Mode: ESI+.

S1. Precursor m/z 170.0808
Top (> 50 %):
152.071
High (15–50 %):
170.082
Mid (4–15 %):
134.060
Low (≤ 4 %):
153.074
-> Ion formula C8H12NO3+; adduct and structure open. Possibly formed in the source. Estimated probability 1.00. Retention 1.8 min. Collision energy 30.

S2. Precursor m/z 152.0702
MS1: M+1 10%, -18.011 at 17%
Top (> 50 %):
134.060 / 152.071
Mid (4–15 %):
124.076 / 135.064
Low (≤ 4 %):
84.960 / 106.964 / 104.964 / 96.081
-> Ion formula C8H10NO2+; adduct and structure open. Estimated probability 1.00. Retention 1.8 min. Collision energy 30.

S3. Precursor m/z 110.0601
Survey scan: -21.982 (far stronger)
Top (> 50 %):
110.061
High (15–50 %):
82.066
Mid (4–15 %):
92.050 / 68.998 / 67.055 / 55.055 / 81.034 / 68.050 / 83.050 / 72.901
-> Ion formula C6H8NO+; adduct and structure open. Estimated probability 0.95. Retention 1.8 min. Collision energy 30.

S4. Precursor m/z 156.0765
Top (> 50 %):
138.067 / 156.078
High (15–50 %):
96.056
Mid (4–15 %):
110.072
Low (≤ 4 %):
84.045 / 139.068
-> Likely formula C6H9N3O2 ([M+H]+, ion C6H10N3O2+). Estimated probability 0.99. Retention 1.9 min. Collision energy 30.
Candidates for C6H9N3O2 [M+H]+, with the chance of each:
  3-(2-amino-1H-imidazol-5-yl)propanoic acid, Nc1ncc(CCC(=O)O)[nH]1 (23%)
  something else (77%)

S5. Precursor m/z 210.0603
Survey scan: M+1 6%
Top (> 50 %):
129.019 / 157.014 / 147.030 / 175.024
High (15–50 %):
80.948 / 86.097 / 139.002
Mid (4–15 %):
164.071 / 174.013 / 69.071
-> Ion formula C6H12NO7+; adduct and structure open. Class: Carboxylic acids and derivatives. Estimated probability 1.00. Retention 1.9 min. Collision energy 30.

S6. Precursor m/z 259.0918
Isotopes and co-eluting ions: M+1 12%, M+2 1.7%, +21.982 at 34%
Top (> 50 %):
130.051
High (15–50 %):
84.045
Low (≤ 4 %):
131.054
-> Ion formula C10H15N2O6+; adduct and structure open. Class: Carboxylic acids and derivatives. Estimated probability 1.00. Retention 1.9 min. Collision energy 30.

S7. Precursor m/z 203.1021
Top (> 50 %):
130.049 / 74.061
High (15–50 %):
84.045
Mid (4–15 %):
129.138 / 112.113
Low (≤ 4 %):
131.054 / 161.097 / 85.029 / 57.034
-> Ion formula C8H15N2O4+; adduct and structure open. This ion alone may not settle the call. Estimated probability 0.92. Retention 1.9 min. Collision energy 30.

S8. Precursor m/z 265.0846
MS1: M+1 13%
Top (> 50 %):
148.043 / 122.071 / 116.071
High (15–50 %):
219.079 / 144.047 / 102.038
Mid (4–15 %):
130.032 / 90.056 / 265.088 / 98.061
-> Likely formula C9H16N2O5S ([M+H]+, ion C9H17N2O5S+). Class: Carboxylic acids and derivatives. Estimated probability 0.97. Retention 1.9 min. Collision energy 30.
Candidates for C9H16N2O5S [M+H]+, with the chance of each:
  CC(NC(=O)C(C)SCC(N)C(=O)O)C(=O)O (in silico) (12%)
  something else (88%)

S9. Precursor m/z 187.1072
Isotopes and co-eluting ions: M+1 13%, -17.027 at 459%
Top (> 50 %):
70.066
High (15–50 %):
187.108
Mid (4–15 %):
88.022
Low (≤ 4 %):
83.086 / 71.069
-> Likely formula C8H14N2O3 ([M+H]+, ion C8H15N2O3+). Estimated probability 0.95. Retention 1.9 min. Collision energy 30.
Candidates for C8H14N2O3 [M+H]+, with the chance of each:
  H-pro-ala-oh, CC(NC(=O)C1CCCN1)C(=O)O (41%)
  something else (59%)

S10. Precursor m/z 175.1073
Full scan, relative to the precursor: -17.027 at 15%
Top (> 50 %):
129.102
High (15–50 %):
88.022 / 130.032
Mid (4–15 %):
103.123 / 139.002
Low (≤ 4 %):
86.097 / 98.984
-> Ion formula C7H15N2O3+; adduct and structure open. Class: Carboxylic acids and derivatives. Estimated probability 0.99. Retention 2.0 min. Collision energy 30.
Candidates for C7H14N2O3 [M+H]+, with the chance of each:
  Gly-Val, CC(C)C(NC(=O)CN)C(=O)O (7%)
  2-[(4-amino-4-oxobutan-2-yl)amino]propanoic acid, CC(CC(N)=O)NC(C)C(=O)O (4%)
  something else (89%)

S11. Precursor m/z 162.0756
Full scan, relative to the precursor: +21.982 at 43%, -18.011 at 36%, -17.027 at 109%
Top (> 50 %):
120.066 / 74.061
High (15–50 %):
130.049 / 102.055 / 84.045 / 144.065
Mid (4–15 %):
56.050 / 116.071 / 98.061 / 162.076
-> Likely formula C6H11NO4 ([M+H]+, ion C6H12NO4+). Class: Carboxylic acids and derivatives. Estimated probability 0.97. Retention 2.0 min. Collision energy 30.
Candidates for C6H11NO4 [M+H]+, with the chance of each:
  N-acetyl-threonine, CC(=O)NC(C(=O)O)C(C)O (35%)
  something else (65%)

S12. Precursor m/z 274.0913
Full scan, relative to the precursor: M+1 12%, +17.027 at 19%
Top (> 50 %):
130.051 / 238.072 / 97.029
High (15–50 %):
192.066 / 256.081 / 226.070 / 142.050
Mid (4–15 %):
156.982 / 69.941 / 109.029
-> Ion formula C11H16NO7+; adduct and structure open. Class: Carboxylic acids and derivatives. Estimated probability 0.99. Retention 2.0 min. Collision energy 30.
Candidates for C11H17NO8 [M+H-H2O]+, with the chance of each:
  N-Fructosyl pyroglutamate, O=C(O)C1CCC(=O)N1CC1(O)OC(CO)C(O)C1O (12%)
  O=C(O)C1CCC(=O)N1CC1(O)OCC(O)C(O)C1O (7%)
  O=C(CN1C(=O)CCC1C(=O)O)C(O)C(O)C(O)CO (4%)
  something else (77%)

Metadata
Organism or sample type: Homo sapiens
Instrument: Agilent 6545 QTOF
Material: breast cancer cells
Strain: MDA-MB-231
Extract: 80% methanol
Genotype: control (empty vector)
This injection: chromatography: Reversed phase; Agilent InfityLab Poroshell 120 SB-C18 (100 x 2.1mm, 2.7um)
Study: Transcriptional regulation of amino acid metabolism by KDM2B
